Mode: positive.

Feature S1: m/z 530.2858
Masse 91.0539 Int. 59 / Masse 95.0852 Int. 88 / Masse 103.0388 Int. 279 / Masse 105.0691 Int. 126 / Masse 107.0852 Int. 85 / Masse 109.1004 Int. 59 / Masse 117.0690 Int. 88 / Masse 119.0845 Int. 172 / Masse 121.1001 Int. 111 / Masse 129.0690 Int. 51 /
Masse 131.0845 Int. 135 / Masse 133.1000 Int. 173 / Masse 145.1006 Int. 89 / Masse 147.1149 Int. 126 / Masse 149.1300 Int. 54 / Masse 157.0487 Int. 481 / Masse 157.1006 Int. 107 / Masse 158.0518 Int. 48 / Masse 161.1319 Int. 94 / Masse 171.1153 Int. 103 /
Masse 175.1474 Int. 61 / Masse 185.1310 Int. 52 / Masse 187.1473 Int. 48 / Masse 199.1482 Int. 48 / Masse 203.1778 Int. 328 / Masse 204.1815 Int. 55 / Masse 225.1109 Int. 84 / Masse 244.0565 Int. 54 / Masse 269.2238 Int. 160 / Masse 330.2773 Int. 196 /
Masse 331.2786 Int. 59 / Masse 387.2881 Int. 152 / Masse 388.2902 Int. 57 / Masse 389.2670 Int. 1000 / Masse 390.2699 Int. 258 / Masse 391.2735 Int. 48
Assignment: Ion C26H45NO8P+, likely [M+H]+ of C26H44NO8P; structure open. Class: Glycerophospholipids. Retention time: 360 s.
Candidates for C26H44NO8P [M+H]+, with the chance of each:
CCCCCC=CCC=CCC=CCC=CCCCC(=O)OCC(COP(=O)(O)OCCN)OC=O (in silico), p=0.07
CCCCCC=CCC=CCC=CCC=CCCCC(=O)OC(COC=O)COP(=O)(O)OCCN (in silico), p=0.06
something else, p=0.87
Peak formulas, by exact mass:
91.0539: C7H7+
95.0852: C7H11+
103.0388: C4H7O3+
105.0691: C8H9+
107.0852: C8H11+
109.1004: C8H13+
117.0690: C9H9+
119.0845: C9H11+
121.1001: C9H13+
129.0690: C10H9+
131.0845: C10H11+
133.1000: C10H13+
145.1006: C11H13+
147.1149: C11H15+
149.1300: C11H17+
157.0487: C7H9O4+
157.1006: C12H13+
161.1319: C12H17+
171.1153: C13H15+
175.1474: C13H19+
185.1310: C14H17+
187.1473: C14H19+
199.1482: C15H19+
203.1778: C15H23+
225.1109: C12H17O4+
244.0565: C6H15NO7P+
269.2238: C20H29+
330.2773: C22H36NO+
387.2881: C25H39O3+
389.2670: C24H37O4+

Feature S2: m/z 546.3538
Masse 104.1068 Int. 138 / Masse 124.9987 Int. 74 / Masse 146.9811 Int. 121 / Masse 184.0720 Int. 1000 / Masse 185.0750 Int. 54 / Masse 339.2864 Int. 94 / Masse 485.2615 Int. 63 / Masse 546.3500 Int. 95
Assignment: Ion C28H53NO7P+, likely [M+H]+ of C28H52NO7P; structure open. Class: Glycerophospholipids. Retention time: 363 s.
Peak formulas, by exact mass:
104.1068: C5H14NO+
124.9987: C2H6O4P+
184.0720: C5H15NO4P+
339.2864: C21H39O3+
546.3500: C28H53NO7P+ (precursor)

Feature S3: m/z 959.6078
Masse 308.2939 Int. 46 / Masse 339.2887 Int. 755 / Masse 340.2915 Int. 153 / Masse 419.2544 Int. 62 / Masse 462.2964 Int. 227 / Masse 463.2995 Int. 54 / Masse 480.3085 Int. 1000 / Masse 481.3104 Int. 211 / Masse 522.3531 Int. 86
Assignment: Ion formula C46H93N2O14P2+; adduct and structure open. Class: Glycerophospholipids. Retention time: 368 s.
Peak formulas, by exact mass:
308.2939: C20H38NO+

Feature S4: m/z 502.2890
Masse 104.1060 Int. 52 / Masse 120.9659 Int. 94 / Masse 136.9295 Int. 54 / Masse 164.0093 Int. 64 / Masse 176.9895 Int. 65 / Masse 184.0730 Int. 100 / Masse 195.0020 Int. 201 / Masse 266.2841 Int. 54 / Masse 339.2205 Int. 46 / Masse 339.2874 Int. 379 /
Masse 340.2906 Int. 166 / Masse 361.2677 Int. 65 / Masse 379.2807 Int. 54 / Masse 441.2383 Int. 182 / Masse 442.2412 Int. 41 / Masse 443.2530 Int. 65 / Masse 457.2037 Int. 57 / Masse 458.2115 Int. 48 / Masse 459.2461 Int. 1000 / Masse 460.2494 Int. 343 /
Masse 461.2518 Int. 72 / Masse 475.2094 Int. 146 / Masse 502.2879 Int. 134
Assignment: Ion formula C23H46NNaO7P+; adduct and structure open. Class: Glycerophospholipids. Retention time: 369 s.
Peak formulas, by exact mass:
104.1060: C5H14NO+
195.0020: C3H9NaO6P+
266.2841: C18H36N+
361.2677: C21H38NaO3+
379.2807: C21H40NaO4+
441.2383: C21H39NaO6P+
459.2461: C21H41NaO7P+
502.2879: C23H46NNaO7P+ (precursor)

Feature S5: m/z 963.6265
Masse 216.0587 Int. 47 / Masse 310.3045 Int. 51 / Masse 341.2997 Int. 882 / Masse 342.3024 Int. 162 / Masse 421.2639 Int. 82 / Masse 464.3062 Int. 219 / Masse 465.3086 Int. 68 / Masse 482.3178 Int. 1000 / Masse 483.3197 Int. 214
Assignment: Ion formula C46H97N2O14P2+; adduct and structure open. Class: Glycerophospholipids. Retention time: 402 s.
Peak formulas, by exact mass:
341.2997: C21H41O3+

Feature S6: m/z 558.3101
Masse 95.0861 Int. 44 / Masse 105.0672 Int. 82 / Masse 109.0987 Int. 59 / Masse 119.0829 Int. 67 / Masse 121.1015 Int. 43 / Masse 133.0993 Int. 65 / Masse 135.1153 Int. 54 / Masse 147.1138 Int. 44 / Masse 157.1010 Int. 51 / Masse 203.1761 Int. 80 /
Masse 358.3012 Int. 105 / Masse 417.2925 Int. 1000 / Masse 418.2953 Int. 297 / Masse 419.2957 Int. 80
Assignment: Ion formula C28H49NO8P+; adduct and structure open. Class: Glycerophospholipids. Retention time: 403 s.
Peak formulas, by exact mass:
95.0861: C7H11+
121.1015: C9H13+
133.0993: C10H13+
135.1153: C10H15+
157.1010: C12H13+

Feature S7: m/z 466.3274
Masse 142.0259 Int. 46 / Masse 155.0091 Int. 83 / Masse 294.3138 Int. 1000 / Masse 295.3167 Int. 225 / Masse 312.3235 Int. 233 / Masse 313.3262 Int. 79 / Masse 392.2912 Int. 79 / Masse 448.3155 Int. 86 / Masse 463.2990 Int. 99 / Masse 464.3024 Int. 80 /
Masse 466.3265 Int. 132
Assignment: Ion formula C23H49NO6P+; adduct and structure open. Class: Glycerophospholipids. Retention time: 418 s.
Peak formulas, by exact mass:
142.0259: C2H9NO4P+
155.0091: C3H8O5P+
294.3138: C20H40N+
312.3235: C20H42NO+
392.2912: C20H43NO4P+
448.3155: C23H47NO5P+
466.3265: C23H49NO6P+ (precursor)

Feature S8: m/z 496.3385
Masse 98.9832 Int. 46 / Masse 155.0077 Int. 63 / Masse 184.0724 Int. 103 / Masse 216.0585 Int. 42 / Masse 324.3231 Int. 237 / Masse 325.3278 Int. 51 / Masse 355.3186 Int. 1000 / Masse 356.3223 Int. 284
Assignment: Ion formula C24H51NO7P+; adduct and structure open. Class: Glycerophospholipids. Retention time: 431 s.
Peak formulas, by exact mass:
98.9832: H4O4P+
184.0724: C5H15NO4P+
324.3231: C21H42NO+
355.3186: C22H43O3+

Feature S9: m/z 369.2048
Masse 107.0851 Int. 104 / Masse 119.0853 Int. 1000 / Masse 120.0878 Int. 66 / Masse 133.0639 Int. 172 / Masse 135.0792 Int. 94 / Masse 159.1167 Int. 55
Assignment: Ion formula C23H29O4+; adduct and structure open. Class: Benzene and substituted derivatives. Retention time: 439 s.
Candidates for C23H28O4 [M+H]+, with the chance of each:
Cc1ccc(C2OCC3(CO2)COC(c2ccc(C)cc2C)OC3)c(C)c1, p=0.06
Cc1cc(C)cc(C2OCC3(CO2)COC(c2cc(C)cc(C)c2)OC3)c1, p=0.05
Cc1ccc(C2OCC3(CO2)COC(c2ccc(C)c(C)c2)OC3)cc1C (in silico), p=0.05
Cc1ccc(C)c(C2OCC3(CO2)COC(c2cc(C)ccc2C)OC3)c1, p=0.04
Cc1cccc(C)c1C1OCC2(CO1)COC(c1c(C)cccc1C)OC2, p=0.03
something else, p=0.77
Peak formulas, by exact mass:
107.0851: C8H11+
119.0853: C9H11+
133.0639: C9H9O+
135.0792: C9H11O+
159.1167: C12H15+

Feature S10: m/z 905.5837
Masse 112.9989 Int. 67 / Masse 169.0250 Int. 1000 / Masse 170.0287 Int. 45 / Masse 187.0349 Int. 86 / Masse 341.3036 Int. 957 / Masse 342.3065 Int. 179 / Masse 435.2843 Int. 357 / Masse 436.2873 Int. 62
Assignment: Ion formula C44H91O14P2+; adduct and structure open. Retention time: 452 s.
Peak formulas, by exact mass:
112.9989: CH6O4P+
169.0250: C4H10O5P+
187.0349: C4H12O6P+
341.3036: C21H41O3+

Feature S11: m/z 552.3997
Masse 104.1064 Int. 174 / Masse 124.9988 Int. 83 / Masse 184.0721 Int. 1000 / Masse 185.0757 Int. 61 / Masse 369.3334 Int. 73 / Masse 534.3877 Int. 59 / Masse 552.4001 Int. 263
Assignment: Lipid: LPC 20:0 (C28H58NO7P, [M+H]+). Retention time: 463 s.
Peak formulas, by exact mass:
104.1064: C5H14NO+
124.9988: C2H6O4P+
184.0721: C5H15NO4P+
369.3334: C23H45O3+
534.3877: C28H57NO6P+
552.4001: C28H59NO7P+ (precursor)

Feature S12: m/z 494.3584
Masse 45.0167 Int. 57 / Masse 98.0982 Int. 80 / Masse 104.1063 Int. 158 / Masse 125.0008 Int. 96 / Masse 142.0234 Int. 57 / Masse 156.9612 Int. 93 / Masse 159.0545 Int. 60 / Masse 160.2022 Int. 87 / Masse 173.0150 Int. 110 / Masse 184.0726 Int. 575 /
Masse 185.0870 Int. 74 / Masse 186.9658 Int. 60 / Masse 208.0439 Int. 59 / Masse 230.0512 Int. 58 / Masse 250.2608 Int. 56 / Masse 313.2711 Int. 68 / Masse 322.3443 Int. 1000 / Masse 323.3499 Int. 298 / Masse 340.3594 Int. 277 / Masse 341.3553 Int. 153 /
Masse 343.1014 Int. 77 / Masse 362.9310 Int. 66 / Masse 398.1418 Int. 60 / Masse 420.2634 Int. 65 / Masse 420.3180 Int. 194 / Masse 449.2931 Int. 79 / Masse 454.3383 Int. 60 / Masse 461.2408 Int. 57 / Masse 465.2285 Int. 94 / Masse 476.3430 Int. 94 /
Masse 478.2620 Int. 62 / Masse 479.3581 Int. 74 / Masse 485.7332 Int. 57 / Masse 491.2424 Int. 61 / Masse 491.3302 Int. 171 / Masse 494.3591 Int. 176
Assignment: Ion formula C25H53NO6P+; adduct and structure open. Class: Glycerophospholipids. Retention time: 468 s.
Peak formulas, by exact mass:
104.1063: C5H14NO+
184.0726: C5H15NO4P+
313.2711: C19H37O3+
322.3443: C22H44N+
420.3180: C22H47NO4P+
476.3430: C25H51NO5P+
494.3591: C25H53NO6P+ (precursor)

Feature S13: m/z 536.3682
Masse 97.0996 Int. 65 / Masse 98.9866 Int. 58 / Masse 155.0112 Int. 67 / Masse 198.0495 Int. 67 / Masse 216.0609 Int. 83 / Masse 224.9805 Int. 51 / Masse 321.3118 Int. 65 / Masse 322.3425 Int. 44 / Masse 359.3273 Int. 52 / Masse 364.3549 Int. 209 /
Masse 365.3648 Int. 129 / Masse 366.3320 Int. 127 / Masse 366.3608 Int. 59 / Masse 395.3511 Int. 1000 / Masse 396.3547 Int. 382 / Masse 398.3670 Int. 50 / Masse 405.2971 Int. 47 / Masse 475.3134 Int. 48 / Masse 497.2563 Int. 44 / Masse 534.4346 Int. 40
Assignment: [M+H]+ of LPE 22:1, C27H54NO7P (rule-based lipid annotation). Retention time: 468 s.
Peak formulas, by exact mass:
97.0996: C7H13+
198.0495: C5H13NO5P+
216.0609: C5H15NO6P+
321.3118: C22H41O+
322.3425: C22H44N+
359.3273: C25H43O+
364.3549: C24H46NO+
366.3320: C23H44NO2+
395.3511: C25H47O3+
405.2971: C25H41O4+
475.3134: C25H48O6P+

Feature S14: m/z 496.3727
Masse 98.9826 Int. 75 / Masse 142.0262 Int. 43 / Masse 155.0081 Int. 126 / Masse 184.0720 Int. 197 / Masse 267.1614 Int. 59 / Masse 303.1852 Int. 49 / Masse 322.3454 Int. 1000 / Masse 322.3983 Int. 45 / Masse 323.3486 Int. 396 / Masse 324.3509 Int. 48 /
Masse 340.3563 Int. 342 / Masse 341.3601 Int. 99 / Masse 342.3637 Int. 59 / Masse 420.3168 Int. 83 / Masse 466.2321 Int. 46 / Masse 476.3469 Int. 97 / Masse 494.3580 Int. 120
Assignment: Ion C25H55NO6P+, likely [M+H]+ of C25H54NO6P; structure open. Class: Glycerophospholipids. Retention time: 474 s.
Peak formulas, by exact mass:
98.9826: H4O4P+
142.0262: C2H9NO4P+
155.0081: C3H8O5P+
184.0720: C5H15NO4P+
322.3454: C22H44N+
340.3563: C22H46NO+

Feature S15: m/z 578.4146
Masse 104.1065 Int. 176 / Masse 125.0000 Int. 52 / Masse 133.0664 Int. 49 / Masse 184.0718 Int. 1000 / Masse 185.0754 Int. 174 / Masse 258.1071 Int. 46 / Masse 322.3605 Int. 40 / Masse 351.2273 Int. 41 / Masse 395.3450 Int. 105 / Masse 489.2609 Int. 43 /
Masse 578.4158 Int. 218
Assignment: Lipid: LPC 22:1 (C30H60NO7P, [M+H]+). Double-bond position and branching are not determined. Retention time: 478 s.
Peak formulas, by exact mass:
104.1065: C5H14NO+
125.0000: C2H6O4P+
184.0718: C5H15NO4P+
258.1071: C8H21NO6P+
351.2273: C17H36O5P+
578.4158: C30H61NO7P+ (precursor)

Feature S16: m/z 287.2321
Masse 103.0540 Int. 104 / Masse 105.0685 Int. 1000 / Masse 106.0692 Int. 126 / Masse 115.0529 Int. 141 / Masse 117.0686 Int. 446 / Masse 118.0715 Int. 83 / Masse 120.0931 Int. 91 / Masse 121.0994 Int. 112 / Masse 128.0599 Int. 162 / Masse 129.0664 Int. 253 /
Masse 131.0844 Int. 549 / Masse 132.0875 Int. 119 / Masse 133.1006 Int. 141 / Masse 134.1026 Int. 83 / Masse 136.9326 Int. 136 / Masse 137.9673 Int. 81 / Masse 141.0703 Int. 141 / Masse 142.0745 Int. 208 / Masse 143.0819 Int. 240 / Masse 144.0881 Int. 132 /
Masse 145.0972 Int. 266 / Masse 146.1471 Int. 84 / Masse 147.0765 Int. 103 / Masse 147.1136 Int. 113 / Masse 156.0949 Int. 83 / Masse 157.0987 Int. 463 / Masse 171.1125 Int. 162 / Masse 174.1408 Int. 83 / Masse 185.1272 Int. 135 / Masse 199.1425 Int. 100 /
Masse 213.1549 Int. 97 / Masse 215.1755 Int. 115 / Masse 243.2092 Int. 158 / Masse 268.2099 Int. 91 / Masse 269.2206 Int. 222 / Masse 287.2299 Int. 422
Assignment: Level 4: C15H31N2O3+. Retention time: 515 s.
Peak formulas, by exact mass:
103.0540: C8H7+
105.0685: C8H9+
115.0529: C9H7+
117.0686: C9H9+
121.0994: C9H13+
129.0664: C5H9N2O2+
131.0844: C10H11+
133.1006: C10H13+
141.0703: C11H9+
143.0819: C6H11N2O2+
145.0972: C6H13N2O2+
147.0765: C5H11N2O3+
157.0987: C12H13+
171.1125: C8H15N2O2+
185.1272: C9H17N2O2+
199.1425: C10H19N2O2+
215.1755: C11H23N2O2+
269.2206: C15H29N2O2+
287.2299: C15H31N2O3+ (precursor)

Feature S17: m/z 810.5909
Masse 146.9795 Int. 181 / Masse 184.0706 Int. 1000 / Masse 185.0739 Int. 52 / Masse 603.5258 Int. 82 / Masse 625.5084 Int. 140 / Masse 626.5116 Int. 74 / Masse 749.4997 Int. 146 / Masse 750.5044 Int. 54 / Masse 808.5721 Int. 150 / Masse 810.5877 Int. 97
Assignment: Ion C46H85NO8P+, likely [M+H]+ of C46H84NO8P; structure open. Class: Glycerophospholipids. Retention time: 541 s.
Peak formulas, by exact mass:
184.0706: C5H15NO4P+
625.5084: C34H74O7P+
810.5877: C46H85NO8P+ (precursor)

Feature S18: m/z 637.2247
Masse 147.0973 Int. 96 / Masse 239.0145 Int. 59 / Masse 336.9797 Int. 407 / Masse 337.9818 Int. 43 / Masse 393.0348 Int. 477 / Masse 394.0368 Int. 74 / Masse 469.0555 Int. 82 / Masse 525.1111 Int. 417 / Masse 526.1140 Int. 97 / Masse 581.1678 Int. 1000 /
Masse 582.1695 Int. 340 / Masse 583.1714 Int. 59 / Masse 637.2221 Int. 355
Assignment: Not annotated. Retention time: 579 s.

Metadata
Species: Homo sapiens
Acquired on: maXis
Study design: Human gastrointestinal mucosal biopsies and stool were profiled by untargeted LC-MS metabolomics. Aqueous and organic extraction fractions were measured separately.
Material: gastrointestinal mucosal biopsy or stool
Method: organic extract, maXis
Dataset: Human dataset
MassIVE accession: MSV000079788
